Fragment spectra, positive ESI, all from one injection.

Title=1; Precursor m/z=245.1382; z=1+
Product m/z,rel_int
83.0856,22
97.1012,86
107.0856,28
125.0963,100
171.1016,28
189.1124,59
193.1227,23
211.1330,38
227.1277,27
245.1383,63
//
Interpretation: Ion formula C12H21O5+; adduct and structure open. RT = 2.8 min.
Peak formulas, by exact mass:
- m/z 83.0856 C6H11+
- m/z 97.1012 C7H13+
- m/z 107.0856 C8H11+
- m/z 125.0963 C8H13O+
- m/z 171.1016 C9H15O3+ (C3H6O2 lost)
- m/z 189.1124 C9H17O4+ (C3H4O lost)
- m/z 227.1277 C12H19O4+ (H2O lost)
- m/z 245.1383 C12H21O5+ (precursor)

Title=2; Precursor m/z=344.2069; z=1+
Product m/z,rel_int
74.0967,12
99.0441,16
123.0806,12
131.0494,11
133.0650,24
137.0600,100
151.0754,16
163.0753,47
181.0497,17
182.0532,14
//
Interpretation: Likely formula C17H26O6 ([M+NH4]+, ion C17H30NO6+). RT = 2.9 min.
Peak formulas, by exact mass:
- m/z 99.0441 C5H7O2+
- m/z 123.0806 C8H11O+
- m/z 131.0494 C9H7O+
- m/z 133.0650 C9H9O+
- m/z 137.0600 C8H9O2+
- m/z 151.0754 C9H11O2+
- m/z 163.0753 C10H11O2+
- m/z 181.0497 C9H9O4+

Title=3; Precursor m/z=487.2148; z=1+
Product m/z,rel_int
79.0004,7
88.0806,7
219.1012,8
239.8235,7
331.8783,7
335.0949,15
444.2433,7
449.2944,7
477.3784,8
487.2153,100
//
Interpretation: Unassigned. RT = 2.8 min

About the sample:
Organism or sample type: Homo sapiens
Mass spectrometer: Q Exactive
Preparation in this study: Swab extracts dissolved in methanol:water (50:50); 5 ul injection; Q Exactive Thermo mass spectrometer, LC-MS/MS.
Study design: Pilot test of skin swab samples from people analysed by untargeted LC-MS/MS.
This injection: extract: methanol:water (50:50); method: Q Exactive, LC-MS/MS; material: skin swab
Title: CMI Loreal pilot swab samples test
